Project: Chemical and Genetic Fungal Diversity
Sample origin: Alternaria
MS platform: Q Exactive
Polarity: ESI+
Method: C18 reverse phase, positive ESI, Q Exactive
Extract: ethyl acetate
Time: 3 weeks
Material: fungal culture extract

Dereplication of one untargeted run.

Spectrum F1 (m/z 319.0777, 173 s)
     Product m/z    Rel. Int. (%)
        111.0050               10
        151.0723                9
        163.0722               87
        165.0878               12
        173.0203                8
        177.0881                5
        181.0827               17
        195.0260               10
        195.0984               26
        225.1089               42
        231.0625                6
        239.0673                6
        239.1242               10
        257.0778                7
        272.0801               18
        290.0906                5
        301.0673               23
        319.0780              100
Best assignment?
C14H16NaO7+; most likely C14H16O7 as [M+Na]+. No structure assigned.
Peaks: m/z 111.0050 C3H4NaO3+ | m/z 151.0723 C7H12NaO2+ loss of C7H4O5 | m/z 163.0722 C8H12NaO2+ loss of C6H4O5 | m/z 173.0203 C8H6NaO3+ loss of C6H10O4 | m/z 195.0260 C7H8NaO5+ loss of C7H8O2 | m/z 231.0625 C11H12NaO4+ loss of C3H4O3 | m/z 239.0673 C13H12NaO3+ loss of CH4O4 | m/z 257.0778 C13H14NaO4+ loss of CH2O3 | m/z 301.0673 C14H14NaO6+ loss of H2O | m/z 319.0780 precursor

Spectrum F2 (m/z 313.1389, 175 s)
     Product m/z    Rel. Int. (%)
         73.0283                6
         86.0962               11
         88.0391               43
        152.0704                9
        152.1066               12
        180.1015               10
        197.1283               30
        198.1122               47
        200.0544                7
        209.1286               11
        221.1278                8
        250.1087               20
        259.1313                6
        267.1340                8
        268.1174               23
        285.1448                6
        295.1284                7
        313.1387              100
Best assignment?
Ion formula C14H21N2O6+; adduct and structure open. Class: Carboxylic acids and derivatives.
Peaks: m/z 73.0283 C3H5O2+ | m/z 86.0962 C5H12N+ | m/z 88.0391 C3H6NO2+ | m/z 152.0704 C8H10NO2+ loss of C6H11NO4 | m/z 152.1066 C9H14NO+ loss of C5H7NO5 | m/z 180.1015 C10H14NO2+ loss of C4H7NO4 | m/z 197.1283 C10H17N2O2+ loss of C4H4O4 | m/z 198.1122 C10H16NO3+ loss of C4H5NO3 | m/z 200.0544 C8H10NO5+ loss of C6H11NO | m/z 209.1286 C11H17N2O2+ loss of C3H4O4 | m/z 221.1278 C12H17N2O2+ loss of C2H4O4 | m/z 267.1340 C13H19N2O4+ loss of CH2O2 | m/z 268.1174 C13H18NO5+ loss of CH3NO | m/z 285.1448 C13H21N2O5+ loss of CO | m/z 295.1284 C14H19N2O5+ loss of H2O | m/z 313.1387 precursor

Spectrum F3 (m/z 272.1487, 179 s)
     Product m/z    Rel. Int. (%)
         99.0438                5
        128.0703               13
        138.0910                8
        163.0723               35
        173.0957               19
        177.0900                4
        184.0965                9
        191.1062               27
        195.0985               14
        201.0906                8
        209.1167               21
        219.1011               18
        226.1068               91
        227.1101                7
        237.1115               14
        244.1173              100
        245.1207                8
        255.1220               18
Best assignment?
Ion formula C13H22NO5+; adduct and structure open.
Peaks: m/z 99.0438 C5H7O2+ loss of C8H15NO3 | m/z 173.0957 C12H13O+ loss of CH9NO4 | m/z 177.0900 C11H13O2+ loss of C2H9NO3 | m/z 184.0965 C9H14NO3+ loss of C4H8O2 | m/z 191.1062 C12H15O2+ loss of CH7NO3 | m/z 201.0906 C13H13O2+ loss of H9NO3 | m/z 209.1167 C12H17O3+ loss of CH5NO2 | m/z 219.1011 C13H15O3+ loss of 2 H2O + NH3 | m/z 226.1068 C11H16NO4+ loss of C2H6O | m/z 237.1115 C13H17O4+ loss of H2O + NH3 | m/z 244.1173 C11H18NO5+ loss of C2H4 | m/z 255.1220 C13H19O5+ loss of NH3

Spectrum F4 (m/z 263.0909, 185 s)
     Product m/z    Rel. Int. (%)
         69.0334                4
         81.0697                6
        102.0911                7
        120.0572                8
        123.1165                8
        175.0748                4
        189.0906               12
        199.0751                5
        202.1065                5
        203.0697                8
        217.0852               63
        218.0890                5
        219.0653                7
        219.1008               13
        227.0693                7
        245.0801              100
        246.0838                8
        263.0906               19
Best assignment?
C14H15O5+; most likely C14H14O5 as [M+H]+. No structure assigned.
Peaks: m/z 81.0697 C6H9+ loss of C8H6O5 | m/z 189.0906 C12H13O2+ loss of C2H2O3 | m/z 199.0751 C13H11O2+ loss of CH2O2 + H2O | m/z 203.0697 C12H11O3+ loss of C2H4O2 | m/z 217.0852 C13H13O3+ loss of CH2O2 | m/z 219.0653 C12H11O4+ loss of C2H4O | m/z 219.1008 C13H15O3+ loss of CO2 | m/z 227.0693 C14H11O3+ loss of 2 H2O | m/z 245.0801 C14H13O4+ loss of H2O | m/z 263.0906 precursor

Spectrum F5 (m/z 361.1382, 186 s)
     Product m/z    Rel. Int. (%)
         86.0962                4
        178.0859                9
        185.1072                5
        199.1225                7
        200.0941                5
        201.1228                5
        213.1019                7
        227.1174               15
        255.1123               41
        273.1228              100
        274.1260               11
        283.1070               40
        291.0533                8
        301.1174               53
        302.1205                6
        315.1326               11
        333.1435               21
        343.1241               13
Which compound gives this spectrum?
C18H21N2O6+; most likely C18H20N2O6 as [M+H]+. No structure assigned.
Candidates for C18H20N2O6 [M+H]+, with the chance of each: CC1=C(CCC(=O)O)C(=Cc2[nH]c(C=O)c(C)c2CCC(=O)O)NC1=O (in silico) (0.09) | Cc1c(-c2[nH]c(C=O)c(CCC(=O)O)c2C)[nH]c(C=O)c1CCC(=O)O (in silico) (0.03) | Cc1c(C=O)[nH]c(-c2[nH]c(C=O)c(C)c2CCC(=O)O)c1CCC(=O)O (in silico) (0.03) | other (0.85)
Peaks: m/z 86.0962 C5H12N+ | m/z 178.0859 C10H12NO2+ loss of C8H9NO4 | m/z 185.1072 C12H13N2+ loss of C6H8O6 | m/z 199.1225 C13H15N2+ loss of C5H6O6 | m/z 213.1019 C13H13N2O+ loss of C5H8O5 | m/z 227.1174 C14H15N2O+ loss of C4H6O5 | m/z 255.1123 C15H15N2O2+ loss of C3H6O4 | m/z 273.1228 C15H17N2O3+ loss of C3H4O3 | m/z 283.1070 C16H15N2O3+ loss of C2H6O3 | m/z 301.1174 C16H17N2O4+ loss of C2H4O2 | m/z 315.1326 C17H19N2O4+ loss of CH2O2 | m/z 333.1435 C17H21N2O5+ loss of CO

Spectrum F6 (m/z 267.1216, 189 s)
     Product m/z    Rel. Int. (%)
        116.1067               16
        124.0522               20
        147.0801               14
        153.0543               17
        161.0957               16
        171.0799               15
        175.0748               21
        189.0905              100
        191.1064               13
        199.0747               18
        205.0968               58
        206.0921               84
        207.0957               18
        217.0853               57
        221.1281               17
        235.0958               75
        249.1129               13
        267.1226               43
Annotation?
C14H19O5+; most likely C14H18O5 as [M+H]+. No structure assigned.
Peaks: m/z 124.0522 C7H8O2+• | m/z 147.0801 C10H11O+ loss of C4H8O4 | m/z 153.0543 C8H9O3+ loss of C6H10O2 | m/z 161.0957 C11H13O+ loss of C3H6O4 | m/z 171.0799 C12H11O+ loss of C2H8O4 | m/z 175.0748 C11H11O2+ loss of C3H8O3 | m/z 189.0905 C12H13O2+ loss of C2H6O3 | m/z 191.1064 C12H15O2+ loss of C2H4O3 | m/z 199.0747 C13H11O2+ loss of CH8O3 | m/z 217.0853 C13H13O3+ loss of CH6O2 | m/z 235.0958 C13H15O4+ loss of CH4O | m/z 267.1226 precursor

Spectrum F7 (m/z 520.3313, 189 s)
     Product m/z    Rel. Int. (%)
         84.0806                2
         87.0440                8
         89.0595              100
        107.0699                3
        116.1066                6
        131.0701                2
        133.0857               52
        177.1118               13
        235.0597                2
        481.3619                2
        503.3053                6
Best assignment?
Ion formula C22H50NO12+; adduct and structure open. Class: Organooxygen compounds.
Peaks: m/z 87.0440 C4H7O2+ | m/z 89.0595 C4H9O2+ | m/z 133.0857 C6H13O3+ | m/z 177.1118 C8H17O4+ | m/z 503.3053 C22H47O12+ loss of NH3

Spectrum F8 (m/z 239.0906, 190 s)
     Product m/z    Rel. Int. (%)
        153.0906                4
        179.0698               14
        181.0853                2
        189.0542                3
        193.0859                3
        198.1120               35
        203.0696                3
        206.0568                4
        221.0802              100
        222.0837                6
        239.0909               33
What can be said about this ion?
C12H15O5+; most likely C12H14O5 as [M+H]+. No structure assigned.
Peaks: m/z 179.0698 C10H11O3+ loss of C2H4O2 | m/z 221.0802 C12H13O4+ loss of H2O | m/z 239.0909 precursor

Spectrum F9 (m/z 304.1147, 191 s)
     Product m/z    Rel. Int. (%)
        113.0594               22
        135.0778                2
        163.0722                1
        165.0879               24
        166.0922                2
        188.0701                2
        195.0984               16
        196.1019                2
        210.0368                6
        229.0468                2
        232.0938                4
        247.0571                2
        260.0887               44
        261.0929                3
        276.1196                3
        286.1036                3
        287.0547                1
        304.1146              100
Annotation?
C14H19NNaO5+; most likely C14H19NO5 as [M+Na]+. No structure assigned.
Peaks: m/z 113.0594 C6H9O2+ loss of C8H10NNaO3 | m/z 135.0778 C7H12NaO+ loss of C7H7NO4 | m/z 165.0879 C8H14NaO2+ loss of C6H5NO3 | m/z 195.0984 C9H16NaO3+ loss of C5H3NO2 | m/z 210.0368 C7H9NNaO5+ loss of C7H10 | m/z 232.0938 C11H15NNaO3+ loss of C3H4O2 | m/z 260.0887 C12H15NNaO4+ loss of C2H4O | m/z 276.1196 C13H19NNaO4+ loss of CO | m/z 286.1036 C14H17NNaO4+ loss of H2O | m/z 304.1146 precursor

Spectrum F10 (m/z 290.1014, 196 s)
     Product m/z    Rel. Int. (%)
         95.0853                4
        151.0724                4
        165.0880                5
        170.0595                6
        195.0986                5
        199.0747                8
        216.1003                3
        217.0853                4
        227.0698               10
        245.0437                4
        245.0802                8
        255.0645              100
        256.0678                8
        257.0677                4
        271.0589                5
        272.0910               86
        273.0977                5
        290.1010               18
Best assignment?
Ion formula C15H16NO5+; adduct and structure open.
Peaks: m/z 95.0853 C7H11+ loss of C8H5NO5 | m/z 170.0595 C11H8NO+ loss of C4H8O4 | m/z 199.0747 C13H11O2+ loss of C2H5NO3 | m/z 217.0853 C13H13O3+ loss of C2H3NO2 | m/z 227.0698 C14H11O3+ loss of CH5NO2 | m/z 245.0437 C13H9O5+ loss of C2H7N | m/z 245.0802 C14H13O4+ loss of CH3NO | m/z 255.0645 C15H11O4+ loss of H2O + NH3 | m/z 272.0910 C15H14NO4+ loss of H2O | m/z 290.1010 precursor

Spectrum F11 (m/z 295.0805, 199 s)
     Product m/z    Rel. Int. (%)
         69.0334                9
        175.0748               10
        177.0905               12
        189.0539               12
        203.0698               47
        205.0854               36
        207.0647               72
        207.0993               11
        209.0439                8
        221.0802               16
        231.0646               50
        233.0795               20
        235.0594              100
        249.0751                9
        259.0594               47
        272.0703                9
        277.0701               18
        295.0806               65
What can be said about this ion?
Ion formula C14H15O7+; adduct and structure open.
Peaks: m/z 69.0334 C4H5O+ | m/z 175.0748 C11H11O2+ loss of C3H4O5 | m/z 177.0905 C11H13O2+ loss of C3H2O5 | m/z 189.0539 C11H9O3+ loss of C3H6O4 | m/z 203.0698 C12H11O3+ loss of C2H4O4 | m/z 205.0854 C12H13O3+ loss of C2H2O4 | m/z 207.0647 C11H11O4+ loss of C3H4O3 | m/z 209.0439 C10H9O5+ loss of C4H6O2 | m/z 221.0802 C12H13O4+ loss of C2H2O3 | m/z 231.0646 C13H11O4+ loss of CH2O2 + H2O | m/z 233.0795 C13H13O4+ loss of CH2O3 | m/z 235.0594 C12H11O5+ loss of C2H4O2 | m/z 249.0751 C13H13O5+ loss of CH2O2 | m/z 259.0594 C14H11O5+ loss of 2 H2O | m/z 277.0701 C14H13O6+ loss of H2O | m/z 295.0806 precursor

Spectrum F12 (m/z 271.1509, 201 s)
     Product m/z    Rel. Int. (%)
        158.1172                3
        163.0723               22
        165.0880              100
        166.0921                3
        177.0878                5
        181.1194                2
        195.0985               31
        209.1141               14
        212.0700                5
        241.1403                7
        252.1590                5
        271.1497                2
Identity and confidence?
Ion formula C12H24NaO5+; adduct and structure open. Another ion of the same compound would help confirm this.
Peaks: m/z 165.0880 C8H14NaO2+ loss of C4H10O3 | m/z 195.0985 C9H16NaO3+ loss of C3H8O2 | m/z 209.1141 C10H18NaO3+ loss of C2H6O2 | m/z 241.1403 C11H22NaO4+ loss of CH2O | m/z 271.1497 precursor

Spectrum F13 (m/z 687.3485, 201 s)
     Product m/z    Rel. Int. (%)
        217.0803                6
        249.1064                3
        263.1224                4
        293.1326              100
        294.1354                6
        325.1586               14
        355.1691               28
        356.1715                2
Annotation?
C24H48N12NaO10+; most likely C12H24N6O5 as [2M+Na]+. No structure assigned. Another ion of the same compound would help confirm this.
Peaks: m/z 217.0803 C7H10N6NaO+

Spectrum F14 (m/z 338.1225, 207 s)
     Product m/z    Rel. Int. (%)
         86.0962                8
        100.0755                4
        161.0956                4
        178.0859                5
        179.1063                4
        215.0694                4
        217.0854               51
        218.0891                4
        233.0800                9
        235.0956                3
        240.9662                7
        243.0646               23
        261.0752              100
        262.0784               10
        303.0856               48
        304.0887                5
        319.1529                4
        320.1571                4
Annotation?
C16H20NO7+; most likely C16H16O7 as [M+NH4]+. No structure assigned.
Peaks: m/z 178.0859 C10H12NO2+ loss of C6H8O5 | m/z 215.0694 C13H11O3+ loss of C3H9NO4 | m/z 217.0854 C13H13O3+ loss of C3H7NO4 | m/z 233.0800 C13H13O4+ loss of C3H7NO3 | m/z 243.0646 C14H11O4+ loss of C2H9NO3 | m/z 261.0752 C14H13O5+ loss of C2H7NO2 | m/z 303.0856 C16H15O6+ loss of H2O + NH3

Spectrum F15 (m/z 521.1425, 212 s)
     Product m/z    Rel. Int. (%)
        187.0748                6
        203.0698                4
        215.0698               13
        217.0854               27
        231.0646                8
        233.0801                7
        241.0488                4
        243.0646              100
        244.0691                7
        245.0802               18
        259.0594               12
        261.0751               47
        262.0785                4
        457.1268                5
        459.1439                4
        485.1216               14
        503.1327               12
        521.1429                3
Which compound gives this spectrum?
Tentative composition C28H25O10+.
Peaks: m/z 187.0748 C12H11O2+ | m/z 203.0698 C12H11O3+ | m/z 215.0698 C13H11O3+ | m/z 217.0854 C13H13O3+ | m/z 231.0646 C13H11O4+ | m/z 233.0801 C13H13O4+ | m/z 243.0646 C14H11O4+ | m/z 245.0802 C14H13O4+ | m/z 259.0594 C14H11O5+ | m/z 261.0751 C14H13O5+ | m/z 457.1268 C27H21O7+ loss of CH2O2 + H2O | m/z 485.1216 C28H21O8+ loss of 2 H2O | m/z 503.1327 C28H23O9+ loss of H2O | m/z 521.1429 precursor

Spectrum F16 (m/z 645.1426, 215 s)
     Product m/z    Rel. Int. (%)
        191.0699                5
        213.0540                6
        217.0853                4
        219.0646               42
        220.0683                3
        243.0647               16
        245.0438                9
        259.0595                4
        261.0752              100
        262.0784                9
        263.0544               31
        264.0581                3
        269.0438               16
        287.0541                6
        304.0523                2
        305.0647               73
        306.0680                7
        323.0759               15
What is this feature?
Ion formula C30H29O16+; adduct and structure open.
Peaks: m/z 191.0699 C11H11O3+ | m/z 213.0540 C13H9O3+ | m/z 217.0853 C13H13O3+ | m/z 219.0646 C12H11O4+ | m/z 243.0647 C14H11O4+ | m/z 245.0438 C13H9O5+ | m/z 261.0752 C14H13O5+ | m/z 263.0544 C13H11O6+ | m/z 269.0438 C15H9O5+ | m/z 287.0541 C15H11O6+ | m/z 305.0647 C15H13O7+ | m/z 323.0759 C15H15O8+

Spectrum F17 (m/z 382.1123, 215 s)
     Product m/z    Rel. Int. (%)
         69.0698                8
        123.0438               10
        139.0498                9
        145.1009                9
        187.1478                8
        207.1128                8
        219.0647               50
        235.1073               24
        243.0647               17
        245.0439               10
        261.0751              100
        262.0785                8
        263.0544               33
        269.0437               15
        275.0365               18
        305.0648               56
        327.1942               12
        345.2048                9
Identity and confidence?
C17H20NO9+; most likely C17H16O9 as [M+NH4]+. No structure assigned.
Peaks: m/z 69.0698 C5H9+ | m/z 123.0438 C7H7O2+ | m/z 145.1009 C11H13+ | m/z 187.1478 C14H19+ loss of C3HNO9 | m/z 219.0647 C12H11O4+ loss of C5H9NO5 | m/z 243.0647 C14H11O4+ loss of C3H9NO5 | m/z 245.0439 C13H9O5+ loss of C4H11NO4 | m/z 261.0751 C14H13O5+ loss of C3H7NO4 | m/z 263.0544 C13H11O6+ loss of C4H9NO3 | m/z 269.0437 C15H9O5+ loss of C2H11NO4 | m/z 305.0648 C15H13O7+ loss of C2H7NO2

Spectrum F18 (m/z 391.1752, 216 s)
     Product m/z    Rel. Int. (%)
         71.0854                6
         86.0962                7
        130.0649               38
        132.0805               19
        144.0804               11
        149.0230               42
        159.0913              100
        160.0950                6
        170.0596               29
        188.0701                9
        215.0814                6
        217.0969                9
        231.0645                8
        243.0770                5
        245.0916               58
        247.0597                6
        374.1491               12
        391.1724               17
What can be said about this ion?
C22H22N4O3, seen as [M+H]+. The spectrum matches H-trp-trp-oh, C(N)(Cc1c[nH]c2ccccc12)C(=O)NC(Cc1c[nH]c2ccccc12)C(=O)O (MSI level 2). (Organic acids and derivatives > Carboxylic acids and derivatives).
Peaks: m/z 71.0854 C5H11+ | m/z 86.0962 C5H12N+ | m/z 130.0649 C9H8N+ indolylmethyl (quinolinium) | m/z 132.0805 C9H10N+ (*Cc1c[nH]c2ccccc12) | m/z 144.0804 C10H10N+ | m/z 149.0230 C8H5O3+ | m/z 159.0913 C10H11N2+ tryptophan immonium | m/z 170.0596 C11H8NO+ | m/z 188.0701 C11H10NO2+ (*C(Cc1c[nH]c2ccccc12)C(=O)O) | m/z 215.0814 C12H11N2O2+ loss of C10H12N2O | m/z 217.0969 C12H13N2O2+ loss of C10H10N2O | m/z 245.0916 C13H13N2O3+ loss of C9H10N2 | m/z 374.1491 C22H20N3O3+ loss of NH3 | m/z 391.1724 precursor

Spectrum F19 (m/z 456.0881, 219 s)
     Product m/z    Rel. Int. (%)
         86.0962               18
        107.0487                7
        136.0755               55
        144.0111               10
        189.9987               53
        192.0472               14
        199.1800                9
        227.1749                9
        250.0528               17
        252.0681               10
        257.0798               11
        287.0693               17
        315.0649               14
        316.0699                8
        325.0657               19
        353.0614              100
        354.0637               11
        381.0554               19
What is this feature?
C18H22N3O7S2+; most likely C18H21N3O7S2 as [M+H]+. No structure assigned. Class: Carboxylic acids and derivatives.
Peaks: m/z 86.0962 C5H12N+ | m/z 107.0487 C7H7O+ | m/z 136.0755 C8H10NO+ | m/z 144.0111 C5H6NO2S+ | m/z 192.0472 C10H10NOS+ | m/z 250.0528 C12H12NO3S+ | m/z 252.0681 C12H14NO3S+ | m/z 287.0693 C11H15N2O5S+ loss of C7H7NO2S | m/z 325.0657 C14H17N2O3S2+ loss of C4H5NO4 | m/z 353.0614 C15H17N2O4S2+ loss of C3H5NO3 | m/z 381.0554 C16H17N2O5S2+ loss of C2H5NO2

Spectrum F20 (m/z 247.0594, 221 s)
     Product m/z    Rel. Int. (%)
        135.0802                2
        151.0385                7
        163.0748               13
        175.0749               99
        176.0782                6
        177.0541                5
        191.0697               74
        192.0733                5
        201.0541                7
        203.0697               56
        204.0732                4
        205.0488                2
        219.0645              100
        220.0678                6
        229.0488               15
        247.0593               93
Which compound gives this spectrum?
Ion formula C13H11O5+; adduct and structure open.
Peaks: m/z 151.0385 C8H7O3+ loss of C5H4O2 | m/z 163.0748 C10H11O2+ loss of C3O3 | m/z 175.0749 C11H11O2+ loss of C2O3 | m/z 177.0541 C10H9O3+ loss of C3H2O2 | m/z 191.0697 C11H11O3+ loss of C2O2 | m/z 201.0541 C12H9O3+ loss of CH2O2 | m/z 203.0697 C12H11O3+ loss of CO2 | m/z 219.0645 C12H11O4+ loss of CO | m/z 229.0488 C13H9O4+ loss of H2O | m/z 247.0593 precursor
